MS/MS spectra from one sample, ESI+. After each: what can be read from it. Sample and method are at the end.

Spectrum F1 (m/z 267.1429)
73.0290|816(C3H5O2+) 74.0323|18 87.0445|19 89.0601|1000(C4H9O2+) 90.0636|20 98.9845|39 133.0858|321(C6H13O3+) 136.0504|19 177.1122|26 183.9120|17 195.1016|20 195.1222|18 239.0559|36 239.1482|24
Interpretation: Ion C11H23O7+, likely [M+H]+ of C11H22O7; structure open. Likely class: Carboxylic acids and derivatives. Confidence 0.99. Observed at 395 s.
Structure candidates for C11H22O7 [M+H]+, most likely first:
  O=COCCOCCOCCOCCOCCO (in silico), p=0.22
  not listed, p=0.78

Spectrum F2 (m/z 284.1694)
57.0706|67(C4H9+) 63.0003|30 71.0861|57(C5H11+) 73.0290|494(C3H5O2+) 85.1016|29 89.0601|1000(C4H9O2+) 90.0634|44 133.0858|524(C6H13O3+) 134.0894|37 136.0506|44 151.0963|35 177.1121|65(C8H17O4+) 195.1224|26 239.1487|192(C10H23O6+ (CH3NO lost))
Interpretation: Ion C11H26NO7+, likely [M+NH4]+ of C11H22O7; structure open. Likely class: Carboxylic acids and derivatives. Confidence 0.94. Observed at 400 s.
Structure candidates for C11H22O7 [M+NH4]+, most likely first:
  O=COCCOCCOCCOCCOCCO (in silico), p=0.21
  not listed, p=0.79

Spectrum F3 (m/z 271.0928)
57.0706|125 69.0705|50 71.0861|104 81.0705|21 83.0860|35 85.1016|62 95.0860|31 97.0652|21 97.1013|25 103.0756|70 117.0911|40 136.0505|1000(C6H6N3O+) 137.0540|32 229.2161|27
Interpretation: Ion formula C12H11N6O2+; adduct and structure open. Another ion of the same compound would help confirm this. Confidence 0.92. Observed at 472 s.

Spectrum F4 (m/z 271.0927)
57.0706|104 69.0705|42 71.0861|100 83.0860|33 85.1016|41 89.0602|22 95.0860|28 97.0650|24 103.0756|55 113.0597|21 117.0910|31 136.0504|1000(C6H6N3O+) 137.0542|30 229.2157|26
Interpretation: Ion formula C12H11N6O2+; adduct and structure open. Another ion of the same compound would help confirm this. Confidence 0.90. Observed at 518 s.

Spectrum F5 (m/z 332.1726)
57.0705|34 69.0705|45(C5H9+) 85.1016|412(C6H13+) 89.0601|1000(C4H9O2+) 98.9846|57 107.0703|51(C4H11O3+) 129.1274|73(C8H17O+) 133.0858|371(C6H13O3+) 151.0962|704(C6H15O4+) 165.9776|47 166.9855|813 173.1535|76(C10H21O2+) 235.1899|422 236.1934|31
Interpretation: Ion C12H30NO7S+, likely [M+NH4]+ of C12H26O7S; structure open. Likely class: Organic sulfuric acids and derivatives. Confidence 0.92. Observed at 783 s.
Structure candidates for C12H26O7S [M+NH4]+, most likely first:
  2-[2-(2-hexoxyethoxy)ethoxy]ethyl hydrogen sulfate, CCCCCCOCCOCCOCCOS(=O)(=O)O, p=0.51
  not listed, p=0.49

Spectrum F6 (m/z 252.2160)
69.0704|81(C5H9+) 85.1016|535(C6H13+) 89.0601|1000(C4H9O2+) 98.9845|81 106.0290|246 120.0557|503 133.0859|263(C6H13O3+) 135.0426|187 142.0649|71 151.0963|331(C6H15O4+) 175.0013|84 197.0824|163 229.0848|96 235.1906|80(C12H27O4+ (NH3 lost))
Interpretation: Ion C12H30NO4+, likely [M+NH4]+ of C12H26O4; structure open. Likely class: Organooxygen compounds. Confidence 0.99. Observed at 797 s.
Structure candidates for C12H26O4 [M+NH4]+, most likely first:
  2-[2-(2-hexoxyethoxy)ethoxy]ethanol, CCCCCCOCCOCCOCCO, p=0.13
  2-[2-[2-(4-methylpentoxy)ethoxy]ethoxy]ethanol, CC(C)CCCOCCOCCOCCO, p=0.11
  CCC(C)CCOCCOCCOCCO (in silico), p=0.03
  not listed, p=0.73

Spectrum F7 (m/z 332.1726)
57.0705|31 69.0705|72(C5H9+) 85.1016|426(C6H13+) 89.0601|1000(C4H9O2+) 98.9843|50 107.0703|37 129.1272|86(C8H17O+) 133.0858|380(C6H13O3+) 151.0963|698(C6H15O4+) 152.0997|41 165.9774|29 166.9856|701 173.1531|87(C10H21O2+) 235.1899|430
Interpretation: Ion C12H30NO7S+, likely [M+NH4]+ of C12H26O7S; structure open. Likely class: Organic sulfuric acids and derivatives. Confidence 0.92. Observed at 812 s.
Structure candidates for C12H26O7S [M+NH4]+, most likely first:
  2-[2-(2-hexoxyethoxy)ethoxy]ethyl hydrogen sulfate, CCCCCCOCCOCCOCCOS(=O)(=O)O, p=0.51
  not listed, p=0.49

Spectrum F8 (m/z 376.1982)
85.1016|328(C6H13+) 89.0601|784(C4H9O2+) 133.0858|375(C6H13O3+) 144.0807|155 168.0805|171(C12H10N+) 169.0883|1000(C12H11N+•) 171.1040|468(C12H13N+•) 172.0754|347(C11H10NO+) 173.1533|141(C10H21O2+) 177.1117|170(C8H17O4+) 186.0911|548(C12H12NO+) 195.1225|408(C8H19O5+) 201.0782|323 279.2159|769
Interpretation: Ion formula C14H34NO8S+; adduct and structure open. Likely class: Organic sulfuric acids and derivatives. Confidence 0.92. Observed at 831 s.

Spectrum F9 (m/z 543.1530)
86.0968|205(C5H12N+) 136.0213|94(C4H4F2NO2+) 144.0805|151(C10H10N+) 168.0806|172 169.0883|920 171.1040|323(C7H12FN4+) 172.0755|293 186.0911|296 201.0781|314 303.0944|256 335.0665|1000 336.0718|169 377.1761|167(C20H20FN7+•) 399.0291|124
Interpretation: Level 4: C23H21F2N8O6+. Observed at 870 s.

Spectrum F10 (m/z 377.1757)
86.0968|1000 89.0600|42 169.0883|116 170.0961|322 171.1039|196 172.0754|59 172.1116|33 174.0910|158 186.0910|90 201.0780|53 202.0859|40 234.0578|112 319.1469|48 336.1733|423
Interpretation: Unknown. Observed at 901 s.

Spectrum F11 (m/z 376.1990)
85.1016|347(C6H13+) 89.0601|1000(C4H9O2+) 129.1273|86(C8H17O+) 133.0858|487(C6H13O3+) 168.0811|82(C12H10N+) 169.0882|369(C12H11N+•) 171.1039|128(C12H13N+•) 172.0757|112(C11H10NO+) 173.1533|172(C10H21O2+) 177.1115|180 186.0911|126(C12H12NO+) 195.1225|491(C8H19O5+) 201.0786|101 279.2161|925
Interpretation: Ion formula C14H34NO8S+; adduct and structure open. Confidence 0.93. Observed at 920 s.

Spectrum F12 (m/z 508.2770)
57.0706|12 69.0705|59(C5H9+) 73.0654|58(C4H9O+) 85.1016|367(C6H13+) 87.0443|14 89.0601|1000(C4H9O2+) 117.0910|50(C6H13O2+) 129.1274|106(C8H17O+) 133.0858|442(C6H13O3+) 173.1532|106(C10H21O2+) 177.1119|159(C8H17O4+) 217.1794|48(C12H25O3+) 327.2010|23 411.2938|35
Interpretation: Ion C20H46NO11S+, likely [M+NH4]+ of C20H42O11S; structure open. Likely class: Organic sulfuric acids and derivatives. Confidence 0.91. Observed at 1005 s.
Structure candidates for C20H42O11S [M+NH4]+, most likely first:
  CCCCCCOCCOCCOCCOCCOCCOCCOCCOS(=O)(=O)O (in silico), p=0.17
  not listed, p=0.83

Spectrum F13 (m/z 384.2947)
57.0705|23 69.0705|44(C5H9+) 73.0653|45(C4H9O+) 83.0859|11 85.1016|424(C6H13+) 87.0444|21 89.0601|1000(C4H9O2+) 90.0634|13 117.0910|24 129.1273|54(C8H17O+) 133.0858|340(C6H13O3+) 173.1534|44(C10H21O2+) 177.1120|71(C8H17O4+) 283.1751|11
Interpretation: Ion C18H42NO7+, likely [M+NH4]+ of C18H38O7; structure open. Confidence 0.99. Observed at 1005 s.
Structure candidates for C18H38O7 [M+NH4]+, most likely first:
  CCCCCCOCCOCCOCCOCCOCCOCCO, p=0.16
  CCC(C)CCOCCOCCOCCOCCOCCOCCO, p=0.10
  CC(C)CCCOCCOCCOCCOCCOCCOCCO (in silico), p=0.04
  not listed, p=0.70

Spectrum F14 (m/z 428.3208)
57.0706|33 69.0705|62(C5H9+) 73.0653|54(C4H9O+) 83.0859|12 85.1016|422(C6H13+) 87.0446|28 89.0601|1000(C4H9O2+) 90.0633|14 117.0911|35 129.1274|61(C8H17O+) 133.0858|352(C6H13O3+) 134.0898|13 173.1532|43(C10H21O2+) 177.1119|64(C8H17O4+)
Interpretation: Ion C20H46NO8+, likely [M+NH4]+ of C20H42O8; structure open. Likely class: Organooxygen compounds. Confidence 0.98. Observed at 1045 s.
Structure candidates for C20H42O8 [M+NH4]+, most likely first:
  CCCCCCOCCOCCOCCOCCOCCOCCOCCO, p=0.47
  CCC(C)CCOCCOCCOCCOCCOCCOCCOCCO, p=0.12
  not listed, p=0.41

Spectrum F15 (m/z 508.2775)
57.0705|22 69.0705|54(C5H9+) 73.0654|61(C4H9O+) 85.1016|409(C6H13+) 87.0445|29 89.0601|1000(C4H9O2+) 117.0913|52(C6H13O2+) 129.1273|113(C8H17O+) 133.0858|496(C6H13O3+) 173.1534|114(C10H21O2+) 177.1120|134(C8H17O4+) 217.1791|45 327.2010|23 411.2966|43(C20H43O8+ (H3NO3S lost))
Interpretation: Ion C20H46NO11S+, likely [M+NH4]+ of C20H42O11S; structure open. Confidence 0.91. Observed at 1062 s.
Structure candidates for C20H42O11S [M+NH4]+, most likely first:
  CCCCCCOCCOCCOCCOCCOCCOCCOCCOS(=O)(=O)O (in silico), p=0.17
  not listed, p=0.83

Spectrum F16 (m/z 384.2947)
57.0705|38 69.0705|55(C5H9+) 73.0653|45(C4H9O+) 83.0859|16 85.1016|397(C6H13+) 87.0445|21 89.0601|1000(C4H9O2+) 90.0636|15 117.0913|21 129.1273|67(C8H17O+) 133.0858|334(C6H13O3+) 173.1534|47(C10H21O2+) 177.1119|68(C8H17O4+) 283.1745|21
Interpretation: Ion C18H42NO7+, likely [M+NH4]+ of C18H38O7; structure open. Likely class: Organooxygen compounds. Confidence 0.99. Observed at 1063 s.
Structure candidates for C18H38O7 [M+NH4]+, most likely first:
  CCCCCCOCCOCCOCCOCCOCCOCCO, p=0.16
  CCC(C)CCOCCOCCOCCOCCOCCOCCO, p=0.10
  CC(C)CCCOCCOCCOCCOCCOCCOCCO (in silico), p=0.04
  not listed, p=0.70

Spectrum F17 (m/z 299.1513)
57.0706|294(C4H9+) 71.0861|298(C5H11+) 89.0601|553(C4H9O2+) 107.0705|1000(C4H11O3+) 108.0739|23 111.0440|12 124.9904|23 285.0084|11
Interpretation: Ion C12H27O6S+, likely [M+H]+ of C12H26O6S; structure open. Confidence 0.97. Observed at 1140 s.
Structure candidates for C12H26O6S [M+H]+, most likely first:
  2-(2-octoxyethoxy)ethyl hydrogen sulfate, CCCCCCCCOCCOCCOS(=O)(=O)O, p=0.43
  2-[2-(2-ethylhexoxy)ethoxy]ethyl hydrogen sulfate, CCCCC(CC)COCCOCCOS(=O)(=O)O, p=0.04
  not listed, p=0.53

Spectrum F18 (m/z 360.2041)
57.0705|130(C4H9+) 71.0861|87(C5H11+) 86.0968|81 89.0601|283(C4H9O2+) 116.0529|419 130.1590|161 133.0858|126(C6H13O3+) 145.0792|479 151.0963|310(C6H15O4+) 156.1492|83 172.1151|1000(C9H18NS+) 183.1852|162 229.1729|472 263.2210|192
Interpretation: Ion formula C14H34NO7S+; adduct and structure open. Another ion of the same compound would help confirm this. Confidence 0.90. Observed at 1163 s.

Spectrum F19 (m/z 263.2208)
57.0706|388(C4H9+) 69.0704|18 71.0861|561(C5H11+) 72.0896|15 73.0655|24 89.0601|1000 90.0634|17 97.0650|36 107.0705|33 133.0857|108 151.0964|81(C6H15O4+)
Interpretation: Ion formula C14H31O4+; adduct and structure open. Likely class: Organooxygen compounds. Confidence 1.00. Observed at 1171 s.

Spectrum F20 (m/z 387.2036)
57.0706|254(C4H9+) 69.0705|33 71.0861|366(C5H11+) 73.0654|44(C4H9O+) 89.0601|1000(C4H9O2+) 90.0634|22 107.0704|48(C4H11O3+) 113.1329|21 133.0859|301(C6H13O3+) 151.0963|31 157.1586|22 177.1118|42(C8H17O4+) 195.1226|142(C8H19O5+) 307.2473|31
Interpretation: Ion C16H35O8S+, likely [M+H]+ of C16H34O8S; structure open. Likely class: Organic sulfuric acids and derivatives. Confidence 1.00. Observed at 1181 s.
Structure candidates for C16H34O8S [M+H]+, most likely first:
  CCCCCCCCOCCOCCOCCOCCOS(=O)(=O)O (in silico), p=0.19
  CCCCC(CC)COCCOCCOCCOCCOS(=O)(=O)O, p=0.03
  not listed, p=0.78

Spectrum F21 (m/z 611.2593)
104.0498|97(C7H6N+) 106.0653|120(C7H8N+) 135.0803|471(C9H11O+) 136.0505|893(C6H6N3O+) 147.0802|102(C10H11O+) 164.0702|259(C9H10NO2+) 173.0958|358(C12H13O+) 176.0816|1000(C9H10N3O+) 189.0907|233(C12H13O2+) 191.1063|799(C12H15O2+) 192.0765|546(C9H10N3O2+) 207.1015|316(C12H15O3+) 286.1184|636(C15H16N3O3+) 326.1493|770(C16H18N6O2+•)
Interpretation: Ion C33H35N6O6+, likely [M+H]+ of C33H34N6O6; structure open. Likely class: Benzene and substituted derivatives. Confidence 0.93. Observed at 1294 s.
Structure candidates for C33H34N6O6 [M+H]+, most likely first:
  CC(C)(c1ccc(OCC(O)COn2nnc3ccccc32)cc1)c1ccc(OCC(O)COn2nnc3ccccc32)cc1 (in silico), p=0.14
  not listed, p=0.86

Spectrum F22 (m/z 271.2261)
57.0706|231(C4H9+) 69.0705|395(C5H9+) 71.0861|199(C5H11+) 81.0703|364(C6H9+) 83.0860|355(C6H11+) 85.1016|843(C6H13+) 95.0859|476(C7H11+) 97.1015|331(C7H13+) 99.0808|243(C6H11O+) 109.1014|336(C8H13+) 111.1169|196(C8H15+) 113.0962|1000(C7H13O+) 123.1168|214(C9H15+) 217.1949|232(C16H25+ (3 H2O lost))
Interpretation: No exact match. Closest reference: FA 18:1;O2 ([M+H-H2O]+ 297.2424), shifted by -26.0157 (-C2H2). Ion formula C16H31O3+. The link is tentative. Observed at 1799 s.

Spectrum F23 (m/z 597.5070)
57.0705|336(C4H9+) 69.0705|741(C5H9+) 81.0704|299(C6H9+) 83.0859|1000(C6H11+) 95.0859|389(C7H11+) 97.1015|1000(C7H13+) 109.1014|384(C8H13+) 111.1170|477(C8H15+) 123.1171|315(C9H15+) 133.1010|281(C10H13+) 161.1322|345(C12H17+) 175.1479|268(C13H19+) 245.2260|731 263.2366|435(C18H31O+)
Interpretation: Ion formula C36H69O6+; adduct and structure open. Likely class: Fatty Acyls. Confidence 0.92. Observed at 1822 s.

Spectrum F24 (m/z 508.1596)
107.0494|33 135.0804|349(C9H11O+) 161.0956|56(C11H13O+) 167.9934|465(C7H6NS2+) 173.0959|150(C12H13O+) 179.9942|31 191.1064|1000(C12H15O2+) 191.9933|39 192.1098|45 206.0091|65(C10H8NS2+) 224.0195|354(C10H10NOS2+) 225.0223|17 490.1504|91(C28H28NO3S2+ (H2O lost)) 508.1619|61(C28H30NO4S2+ (precursor))
Interpretation: Ion C28H30NO4S2+, likely [M+H]+ of C28H29NO4S2; structure open. Likely class: Benzothiazoles. Confidence 0.97. Observed at 1950 s.
Structure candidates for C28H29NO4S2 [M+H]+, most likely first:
  CC(C)(c1ccc(OCC(O)CSc2nc3ccccc3s2)cc1)c1ccc(OCC2CO2)cc1 (in silico), p=0.21
  not listed, p=0.79

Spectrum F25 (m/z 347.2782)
57.0706|529(C4H9+) 69.0705|148(C5H9+) 71.0497|736 71.0861|486(C5H11+) 81.0703|199(C6H9+) 83.0496|654 85.1016|268(C6H13+) 95.0859|384(C7H11+) 101.0600|632(C5H9O2+) 109.1014|226(C8H13+) 119.0704|251(C5H11O3+) 123.1170|110(C9H15+) 211.2056|133(C14H27O+) 329.2682|1000(C19H37O4+ (H2O lost))
Interpretation: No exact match. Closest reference: MG 14:0 ([M+H]+ 303.2530), shifted by +44.0262 (+C2H4O). Formula C19H38O5, [M+H]+. The link is tentative. Observed at 2035 s.

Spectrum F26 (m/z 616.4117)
81.0704|19 84.0812|43(C5H10N+) 86.0969|428(C5H12N+) 170.0961|305(C12H12N+) 171.1039|76 172.1119|41(C12H14N+) 174.0911|129(C11H12NO+) 186.0918|18 202.0863|32 234.0579|112(C12H12NO2S+) 319.1473|119(C17H23N2O2S+) 336.1735|1000(C22H24O3+•) 337.1763|82 598.4024|43
Interpretation: Ion C35H58N3O4S+, likely [M+H]+ of C35H57N3O4S; structure open. Likely class: Naphthalenes. Confidence 0.93. Observed at 2125 s.
Structure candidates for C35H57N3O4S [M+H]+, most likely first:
  CCCCCCC(O)CC=CCCCCCCCC(=O)NCCCCCNS(=O)(=O)c1cccc2c(N(C)C)cccc12 (in silico), p=0.20
  not listed, p=0.80

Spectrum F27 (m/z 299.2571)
57.0705|507(C4H9+) 67.0548|269(C5H7+) 69.0704|687(C5H9+) 71.0860|646(C5H11+) 81.0702|898(C6H9+) 83.0859|708(C6H11+) 85.1016|422(C6H13+) 95.0858|1000(C7H11+) 97.1015|639(C7H13+) 109.1013|594(C8H13+) 111.1169|242(C8H15+) 123.1169|333(C9H15+) 155.1427|738(C10H19O+) 245.2259|244
Interpretation: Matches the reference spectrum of 9,10-Dihydroxystearic acid. Formula C18H36O4, ion [M+H-H2O]+, structure CCCCCCCCC(O)C(O)CCCCCCCC(=O)O. Shorthand FA 18:0;O2. The spectrum does not place double bonds or branches. Compound class: Lipids and lipid-like molecules > Fatty Acyls. Observed at 2151 s.

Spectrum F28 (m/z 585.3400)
57.0706|244(C4H9+) 71.0861|303(C5H11+) 91.0546|66(C7H7+) 93.0702|66(C7H9+) 105.0337|239(C7H5O+) 116.0530|10 149.0232|27 172.1151|11 181.0493|1000(C9H9O4+) 182.0526|37 293.1743|18
Interpretation: Ion formula C34H49O8+; adduct and structure open. Likely class: Benzene and substituted derivatives. Confidence 0.94. Observed at 2279 s.
Structure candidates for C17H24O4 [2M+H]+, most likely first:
  4-O-(2-ethylhexyl) 1-O-methyl benzene-1,4-dicarboxylate, CCCCC(CC)COC(=O)c1ccc(C(=O)OC)cc1, p=0.30
  1-O-methyl 4-O-octyl benzene-1,4-dicarboxylate, CCCCCCCCOC(=O)c1ccc(C(=O)OC)cc1, p=0.13
  1-O-methyl 4-O-[(2S)-octan-2-yl] benzene-1,4-dicarboxylate, CCCCCCC(C)OC(=O)c1ccc(C(=O)OC)cc1, p=0.04
  3-O-(2-ethylhexyl) 1-O-methyl benzene-1,3-dicarboxylate, CCCCC(CC)COC(=O)c1cccc(C(=O)OC)c1, p=0.03
  not listed, p=0.50

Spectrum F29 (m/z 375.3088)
55.0550|163(C4H7+) 57.0706|615(C4H9+) 71.0497|690(C4H7O+) 71.0862|438(C5H11+) 81.0704|228(C6H9+) 83.0497|700(C5H7O+) 83.0859|236(C6H11+) 85.1016|347(C6H13+) 95.0858|357(C7H11+) 101.0601|701(C5H9O2+) 109.1016|170(C8H13+) 119.0704|280(C5H11O3+) 206.0824|153 357.2995|1000(C21H41O4+ (H2O lost))
Interpretation: Ion C21H43O5+, likely [M+H]+ of C21H42O5; structure open. Likely class: Fatty Acyls. Confidence 0.96. Observed at 2392 s.
Structure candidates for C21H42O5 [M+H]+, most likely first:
  [3-hydroxy-2,2-bis(hydroxymethyl)propyl] hexadecanoate, CCCCCCCCCCCCCCCC(=O)OCC(CO)(CO)CO, p=0.35
  not listed, p=0.65

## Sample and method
Source given for the study: environmental samples
Study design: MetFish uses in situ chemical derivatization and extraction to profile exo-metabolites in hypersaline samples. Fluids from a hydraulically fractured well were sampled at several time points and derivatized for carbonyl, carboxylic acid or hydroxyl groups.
Method: carboxylic derivatization
Study: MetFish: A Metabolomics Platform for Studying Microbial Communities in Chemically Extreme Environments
